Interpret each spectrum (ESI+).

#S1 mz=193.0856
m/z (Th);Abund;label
105.0702;9999;C8H9+ (loss of C3H4O3)
133.0649;2416;C9H9O+ (loss of C2H4O2)
165.0910;1083;C10H13O2+ (loss of CO)
147.0440;687;C9H7O2+ (loss of C2H6O)
175.0389;522;
151.0753;514;C9H11O2+ (loss of C2H2O)
165.0546;374;
79.0548;314;
103.0546;208;
161.0602;194;
132.0570;142;
91.0547;130;
119.0858;124;
119.0493;121;
123.0805;116;
175.1481;102;
Interpretation: Composition C11H13O3+; not identified further. Estimated probability 0.99. tR 3.2 min.

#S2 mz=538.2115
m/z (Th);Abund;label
211.0965;9999;C11H15O4+
165.0910;2517;C10H13O2+
193.0860;1395;C11H13O3+
97.0289;808;C5H5O2+
105.0702;756;C8H9+
125.0599;680;C7H9O2+
394.0682;543;
133.0649;347;
197.0808;326;
151.0755;302;
265.0384;281;
266.0416;276;
235.0278;273;
236.0311;246;
107.0495;227;
179.0704;206;
253.0381;178;
115.0390;168;
254.0403;126;
294.0371;113;
247.0274;110;
251.0230;109;
371.1320;107;
233.0112;100;
Interpretation: C22H36NO14+; most likely C22H32O14 as [M+NH4]+. No structure assigned. Class: Prenol lipids. Estimated probability 0.98. tR 3.3 min.

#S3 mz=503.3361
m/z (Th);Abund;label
187.1481;9999;C14H19+
203.1430;8173;C14H19O+
201.1637;5312;C15H21+
145.1012;3916;C11H13+
95.0860;3620;C7H11+
159.1168;3305;C12H15+
119.0857;2983;C9H11+
133.1013;2583;C10H13+
173.1325;2212;C13H17+
175.1480;2171;C13H19+
205.1588;2077;C14H21O+
121.1014;1976;C9H13+
107.0860;1911;C8H11+
199.1481;1759;C15H19+
147.1165;1754;C11H15+
213.1639;1749;C16H21+
171.1168;1582;C13H15+
109.1016;1565;C8H13+
189.1641;1490;C14H21+
185.1320;1478;C14H17+
105.0703;1454;C8H9+
157.1010;1424;C12H13+
217.1588;1389;C15H21O+
131.0852;1384;C10H11+
189.1278;1326;C13H17O+
231.1749;1273;C16H23O+
161.1322;1265;C12H17+
215.1433;1137;C15H19O+
219.1745;1077;C15H23O+
163.1476;1038;C12H19+
81.0708;975;C6H9+
457.3321;966;C29H45O4+ (loss of CH2O2)
391.3028;961;
203.1806;956;C15H23+
229.1593;920;C16H21O+
177.1646;920;C13H21+
Interpretation: C30H47O6+; most likely C30H46O6 as [M+H]+. No structure assigned. Estimated probability 0.95. tR 3.9 min.

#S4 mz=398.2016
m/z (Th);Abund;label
97.0288;9999;C5H5O2+
115.0392;5903;C5H7O3+
133.0496;3669;C5H9O4+
87.0446;3564;C4H7O2+
85.0290;2553;C4H5O2+
150.0760;1747;C5H12NO4+
229.0704;1341;
161.0444;1102;C6H9O5+
211.0601;757;C10H11O5+ (loss of C6H21NO5)
139.0390;488;C7H7O3+
143.0341;484;C6H7O4+
257.0653;363;
99.0445;342;
193.0497;200;
117.0548;183;
111.0443;169;
275.0764;159;
165.0548;152;
81.0340;148;
131.0339;137;
135.0440;120;
163.0389;115;
127.0394;110;
153.0547;106;
217.0703;105;
231.1220;104;
Interpretation: C16H32NO10+; most likely C16H28O10 as [M+NH4]+. No structure assigned. Estimated probability 0.94. tR 3.2 min.

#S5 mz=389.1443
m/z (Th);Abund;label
211.0965;9999;C11H15O4+ (loss of C6H10O6)
165.0911;7494;C10H13O2+
105.0703;3718;C8H9+
97.0289;3149;C5H5O2+
193.0860;2766;C11H13O3+ (loss of C6H12O7)
125.0599;2330;C7H9O2+
133.0649;1874;C9H9O+
151.0754;1373;C9H11O2+
107.0495;848;C7H7O+
197.0809;698;C10H13O4+ (loss of C7H12O6)
79.0548;650;C6H7+
179.0704;482;C10H11O3+
81.0705;388;
199.0363;353;
115.0395;199;
139.0754;142;
97.0654;136;
231.0622;127;
198.0287;120;
Interpretation: C17H25O10+; most likely C17H24O10 as [M+H]+. No structure assigned. Estimated probability 0.86. tR 3.4 min.

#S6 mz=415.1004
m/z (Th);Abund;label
371.1101;9999;C18H20NaO7+ (loss of CO2)
192.0391;6137;C8H9NaO4+•
383.0734;4780;
245.0411;3410;
415.1012;3193;C19H20NaO9+ (precursor)
339.0831;2185;
205.0476;1853;C9H10NaO4+
246.0503;1826;C11H11NaO5+•
189.0543;1582;C11H9O3+
201.0530;1576;C10H10NaO3+
233.0419;1516;C10H10NaO5+ (loss of C9H10O4)
235.1689;1033;
119.0862;857;C9H11+
217.1589;853;
159.1164;754;C12H15+
175.0389;737;C10H7O3+
133.1015;690;C10H13+
191.0708;681;C11H11O3+
193.0484;610;C8H10NaO4+
161.1331;563;C12H17+
253.1795;537;
188.0443;512;
189.1284;507;C13H17O+
81.0706;502;C6H9+
147.1170;495;C11H15+
171.1174;485;C13H15+
175.1478;458;
130.0578;451;
97.0288;446;C5H5O2+
191.0328;443;C8H8NaO4+
201.1647;441;
205.0303;437;
213.1299;421;
111.0814;413;C7H11O+
145.1020;407;C11H13+
165.1288;404;C11H17O+
Interpretation: C19H20NaO9+; most likely C19H20O9 as [M+Na]+. No structure assigned. Estimated probability 0.95. tR 3.4 min.

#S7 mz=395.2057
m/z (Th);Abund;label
233.1535;9999;C15H21O2+ (loss of C6H10O5)
215.1431;3711;C15H19O+ (loss of C6H12O6)
187.1480;2717;C14H19+
173.0961;2049;C12H13O+
203.1432;1878;C14H19O+ (loss of C7H12O6)
161.0961;1811;C11H13O+
189.1273;1625;C13H17O+
187.1118;1468;C13H15O+
145.1012;1120;C11H13+
159.1167;1108;C12H15+
85.0290;786;C4H5O2+
217.1583;744;C15H21O+ (loss of C6H10O6)
189.0543;683;C11H9O3+
119.0859;598;C9H11+
175.1117;584;C12H15O+
109.0649;539;C7H9O+
197.1322;532;C15H17+ (loss of C6H14O7)
185.1325;520;C14H17+
157.1013;491;C12H13+
107.0858;484;C8H11+
173.1326;456;C13H17+
97.0289;449;C5H5O2+
131.0856;442;C10H11+
161.1321;435;C12H17+
395.2023;425;
186.1038;425;
159.0807;420;C11H11O+
171.1168;379;
175.1481;363;
105.0703;350;
133.1012;334;
95.0859;294;
203.0701;292;
81.0704;289;
93.0703;285;
143.0854;285;
Interpretation: Composition C21H31O7+; not identified further. Estimated probability 0.98. tR 3.9 min.

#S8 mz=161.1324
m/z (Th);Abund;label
105.0703;9999;C8H9+ (loss of C4H8)
133.0649;3037;
79.0548;1122;C6H7+ (loss of C6H10)
119.0858;812;C9H11+ (loss of C3H6)
161.1324;806;C12H17+ (precursor)
103.0546;754;C8H7+ (loss of C4H10)
95.0496;248;
133.1011;197;
Interpretation: Composition C12H17+; not identified further. Estimated probability 1.00. tR 3.2 min.
Ranked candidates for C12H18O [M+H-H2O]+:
  1-ethenyl-2-methyl-5-prop-1-en-2-ylcyclohex-2-en-1-ol, C=CC1(O)CC(C(=C)C)CC=C1C: 0.13
  CC1(C)C2CC=C(C3(O)CC3)C1C2: 0.07
  3-(6,6-dimethyl-2-bicyclo[3.1.1]hept-2-enyl)prop-2-en-1-ol, CC1(C)C2CC=C(C=CCO)C1C2: 0.04
  4,7-dimethyl-2,3,4,4a,5,6-hexahydronaphthalen-2-ol, CC1=CC2=CC(O)CC(C)C2CC1: 0.03
  none of these: 0.73

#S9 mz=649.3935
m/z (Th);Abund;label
187.1481;9999;C14H19+
203.1431;8451;C14H19O+
201.1637;7480;C15H21+
85.0290;6191;C4H5O2+
145.1012;4250;C11H13+
95.0861;4128;C7H11+
159.1172;4043;C12H15+
467.3153;3711;C30H43O4+ (loss of C6H14O6)
175.1483;3503;C13H19+
173.1322;3457;C13H17+
133.1014;3396;C10H13+
449.3067;3098;
107.0858;3047;C8H11+
119.0857;2998;C9H11+
171.1168;2927;C13H15+
185.1332;2925;C14H17+
213.1638;2834;C16H21+
199.1484;2824;C15H19+
421.3112;2724;C29H41O2+
205.1591;2578;C14H21O+
157.1010;2494;C12H13+
217.1589;2439;C15H21O+
147.1167;2189;C11H15+
403.2982;2138;
161.1324;2103;C12H17+
229.1577;1943;
129.0548;1933;C6H9O3+
131.0856;1931;C10H11+
121.1014;1924;C9H13+
189.1277;1866;C13H17O+
405.3157;1838;C29H41O+
423.3261;1766;C29H43O2+
485.3257;1747;
231.1752;1643;C16H23O+
215.1433;1599;C15H19O+
189.1639;1484;C14H21+
Interpretation: C36H57O10+; most likely C36H56O10 as [M+H]+. No structure assigned. Estimated probability 0.91. tR 3.8 min.

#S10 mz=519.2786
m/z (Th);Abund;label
135.1169;9999;C10H15+
193.1588;9336;C13H21O+
211.1692;7878;C13H23O2+
175.1482;5890;C13H19+
109.1015;5509;C8H13+
119.0857;4339;C9H11+
271.1303;3491;
475.1941;2868;
133.1014;1556;C10H13+
270.1223;1531;
95.0860;1242;C7H11+
433.1842;1106;
121.1016;875;C9H13+
85.0290;855;C4H5O2+
137.0958;795;C9H13O+
107.0860;736;C8H11+
240.1118;642;
81.0704;630;C6H9+
151.1484;571;C11H19+
123.0809;548;C8H11O+
195.0662;486;C10H11O4+
105.0701;436;C8H9+
271.0434;433;
123.1173;391;
173.1329;366;
227.0539;360;
165.1640;336;
83.0499;333;
445.1842;302;
455.3179;287;
149.1325;285;
151.1119;284;
327.1241;268;
373.2230;250;
137.0596;239;
203.1448;232;
Interpretation: C25H43O11+; most likely C25H42O11 as [M+H]+. No structure assigned. Class: Fatty Acyls. Estimated probability 0.94. tR 3.5 min.

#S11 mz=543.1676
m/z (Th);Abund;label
543.1681;9999;C22H32NaO14+ (precursor)
85.0290;1311;C4H5O2+
253.0444;1110;
217.1585;984;C15H21O+
411.1258;834;
235.1692;585;C15H23O2+
199.1484;479;C15H19+
129.0548;433;C6H9O3+
231.0638;390;C11H12NaO4+
199.0367;299;C10H8NaO3+
499.1806;282;C21H32NaO12+ (loss of CO2)
251.0895;281;C11H16NaO5+
233.0793;270;C11H14NaO4+
173.1327;261;C13H17+
189.1644;251;C14H21+
157.1018;245;C12H13+
145.1019;229;C11H13+
271.0560;215;
111.0448;214;C6H7O2+
205.1588;209;C14H21O+
159.1173;208;C12H15+
143.0862;190;C11H11+
149.0967;189;C10H13O+
119.0861;188;C9H11+
295.1283;181;
321.0952;176;C14H18NaO7+
133.1015;174;C10H13+
187.1493;171;C14H19+
93.0707;167;C7H9+
221.0193;165;
83.0499;156;C5H7O+
177.0548;151;C10H9O3+
333.0815;146;C13H17O10+
191.0705;144;C11H11O3+
147.1167;144;C11H15+
105.0703;137;C8H9+
Interpretation: C22H32NaO14+; most likely C22H32O14 as [M+Na]+. No structure assigned. This ion alone may not settle the call. Estimated probability 0.91. tR 3.3 min.

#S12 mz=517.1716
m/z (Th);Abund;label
137.0597;9999;C8H9O2+
321.1119;5239;C20H17O4+ (loss of C6H12O7)
307.0961;4480;
289.0855;3325;
97.0289;2046;C5H5O2+
339.1224;1815;
327.1223;1736;
161.0596;1393;C10H9O2+
309.1107;1225;
277.0855;1215;
163.0752;1062;C10H11O2+
261.0907;1051;C18H13O2+
217.0857;1011;C13H13O3+
323.1271;995;
191.0699;981;C11H11O3+
291.1006;840;
279.1005;788;
165.0547;698;C9H9O3+
232.0699;683;
306.0890;664;
247.0753;644;C17H11O2+
215.0703;534;C13H11O3+
275.0701;511;C18H11O3+
257.0594;501;
219.0807;495;C16H11O+
131.0494;493;C9H7O+
203.0703;483;C12H11O3+
259.0758;456;C18H11O2+
295.0960;456;
173.0597;435;C11H9O2+
249.0913;424;C17H13O2+
175.0753;395;
264.0788;393;
290.0934;355;
185.0601;332;
157.0648;323;
Interpretation: Composition C26H29O11+; not identified further. Estimated probability 0.94. tR 3.9 min.

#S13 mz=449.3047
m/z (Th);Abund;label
449.3051;9999;C30H41O3+ (precursor)
237.1637;5141;C18H21+
403.2994;4397;C29H39O+ (loss of CH2O2)
119.0858;3689;C9H11+
187.1482;3652;C14H19+
159.1170;3403;C12H15+
201.1640;3347;C15H21+
145.1014;3342;C11H13+
431.2946;3200;C30H39O2+ (loss of H2O)
175.1482;3059;C13H19+
133.1012;2976;C10H13+
199.1481;2871;C15H19+
157.1014;2851;C12H13+
173.1327;2536;C13H17+
197.1325;2529;C15H17+
211.1479;2468;C16H19+
161.1325;2361;C12H17+
95.0860;2335;
385.2888;2140;C29H37+ (loss of CH2O2 + H2O)
213.1640;2121;C16H21+
107.0860;2092;C8H11+
121.1013;2021;C9H13+
105.0703;1952;C8H9+
131.0857;1924;C10H11+
171.1168;1913;C13H15+
109.1015;1831;
81.0704;1537;
203.1427;1498;
229.1590;1454;C16H21O+
185.1326;1411;C14H17+
183.1167;1405;C14H15+
225.1637;1388;C17H21+
169.1009;1373;C13H13+
189.1275;1272;
251.1795;1263;C19H23+ (loss of C11H18O3)
239.1796;1133;C18H23+
Interpretation: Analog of Dysolenticin B (CC(C)=CC1C=C(C2CCC3(C)C4=CCC5C(C)(C)C(=O)CCC5(C)C4CCC23C)C(=O)O1); mass difference -2.0157, -H2. (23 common, 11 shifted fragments) Ion C30H41O3+, neutral C30H40O3. Most simply two fewer hydrogens (one more ring or double bond), position undetermined. The formula is firmer than the structure. Possibly an in-source product of S9. tR 3.8 min.

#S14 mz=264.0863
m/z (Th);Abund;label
223.0601;9999;C11H11O5+ (loss of C2H3N)
173.0234;1804;
191.0340;1433;C10H7O4+ (loss of C3H7NO)
161.0233;758;C9H5O3+ (loss of C4H9NO2)
264.0868;646;C13H14NO5+ (precursor)
135.0439;475;C8H7O2+ (loss of C5H7NO3)
209.0443;457;C10H9O5+ (loss of C3H5N)
163.0388;390;
205.0499;366;
246.1201;273;
193.0497;263;
145.0282;179;
222.0760;173;
218.1256;150;
107.0494;144;
149.0597;133;
133.0284;122;
119.0496;114;
241.0464;113;
Interpretation: Composition C13H14NO5+; not identified further. This ion alone may not settle the call. Estimated probability 0.96. tR 3.3 min.

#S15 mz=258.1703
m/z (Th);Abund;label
195.1017;9999;C11H15O3+ (loss of C2H9NO)
177.0911;5258;C11H13O2+ (loss of C2H11NO2)
145.0649;2705;C10H9O+ (loss of C3H15NO3)
117.0702;2436;C9H9+ (loss of C4H15NO4)
135.0805;2012;C9H11O+ (loss of C4H13NO3)
149.0960;1211;C10H13O+ (loss of C3H11NO3)
191.0701;1196;
93.0704;702;C7H9+ (loss of C6H15NO4)
238.1041;637;
81.0704;605;C6H9+ (loss of C7H15NO4)
119.0854;451;C9H11+ (loss of C4H13NO4)
255.0537;444;
105.0703;407;C8H9+ (loss of C5H15NO4)
107.0859;393;
238.0668;332;
163.0759;329;
133.0652;328;
165.0913;310;
229.0628;276;
159.0444;246;
208.9898;231;
241.0392;229;
222.0541;211;
142.0282;206;
126.0152;193;
79.0550;174;
149.0603;167;
151.0753;163;
94.0738;160;
207.0654;155;
193.0504;150;
197.0817;143;
84.9602;138;
251.0596;137;
235.0281;134;
167.1070;134;
Interpretation: C13H24NO4+; most likely C13H20O4 as [M+NH4]+. No structure assigned. Estimated probability 0.92. tR 3.5 min.

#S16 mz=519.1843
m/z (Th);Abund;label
519.1853;9999;C24H32NaO11+ (precursor)
271.1303;5136;C15H20NaO3+
475.1939;3435;C23H32NaO9+ (loss of CO2)
135.1169;2783;C10H15+
211.1693;2656;C13H23O2+
195.0652;2257;C10H11O4+
193.1587;2084;C13H21O+
433.1831;1883;C21H30NaO8+ (loss of C3H2O3)
109.1015;1863;C8H13+
175.1482;1816;C13H19+
119.0857;1066;C9H11+
270.1223;863;
133.1014;589;C10H13+
95.0860;448;C7H11+
445.1828;409;
240.1121;361;
385.0902;358;C18H18NaO8+ (loss of C6H14O3)
151.1482;329;C11H19+
121.1013;323;C9H13+
177.0545;307;C10H9O3+
137.0961;279;C9H13O+
131.0492;279;C9H7O+
469.1104;273;
107.0856;247;C8H11+
123.0803;218;C8H11O+
133.0652;198;
85.0288;198;
403.1732;193;
105.0700;188;
81.0705;181;
271.0425;176;
241.1189;175;
149.1318;148;
151.1110;142;
123.1163;130;
227.0520;119;
Interpretation: C24H32NaO11+; most likely C24H32O11 as [M+Na]+. No structure assigned. Estimated probability 0.96. tR 3.4 min.

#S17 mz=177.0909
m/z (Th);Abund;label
117.0701;9999;C9H9+ (loss of C2H4O2)
149.0597;5522;C9H9O2+ (loss of C2H4)
135.0805;3757;C9H11O+ (loss of C2H2O)
145.0648;2705;C10H9O+ (loss of CH4O)
93.0703;2159;C7H9+ (loss of C4H4O2)
149.0960;1814;C10H13O+ (loss of CO)
91.0547;1595;C7H7+ (loss of C4H6O2)
115.0545;1539;C9H7+ (loss of C2H6O2)
119.0857;1538;C9H11+ (loss of C2H2O2)
177.0908;1377;C11H13O2+ (precursor)
121.0650;1330;C8H9O+ (loss of C3H4O)
105.0702;1091;C8H9+ (loss of C3H4O2)
95.0496;266;
103.0547;220;
79.0549;183;
77.0392;149;
131.0857;148;
107.0859;124;
118.0778;121;
Interpretation: Composition C11H13O2+; not identified further. Estimated probability 1.00. Possibly an in-source product of S15. tR 3.5 min.

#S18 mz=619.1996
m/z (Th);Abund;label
619.1993;9999;C28H36NaO14+ (precursor)
205.0472;1330;C9H10NaO4+
381.1150;1203;
395.1295;1191;
457.1483;1094;C22H26NaO9+ (loss of C6H10O5)
215.0680;1056;C11H12NaO3+
394.1230;969;
185.0425;503;C6H10NaO5+
249.0745;400;C11H14NaO5+
184.0505;390;C10H9NaO2+•
230.0556;349;C11H11NaO4+•
231.0642;349;C11H12NaO4+
393.1175;248;C17H22NaO9+
379.1046;193;
180.9558;184;
233.0782;177;C11H14NaO4+
232.0698;176;
185.0577;171;C10H10NaO2+
338.7944;168;
307.0793;168;C13H16NaO7+
201.0533;164;C10H10NaO3+
128.8315;137;
101.9856;136;
80.0532;135;
Interpretation: C28H36NaO14+; most likely C28H36O14 as [M+Na]+. No structure assigned. Estimated probability 0.99. tR 3.4 min.

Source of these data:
Sample origin: Stachytarpheta cayennensis
Instrument: Q Exactive
Sample: latitude and longitude as deposited: 21.63 N, 158.05 W; method: C18 reverse phase, positive mode, Q Exactive; material: plant; extract: methanol-water (4:1)
Study: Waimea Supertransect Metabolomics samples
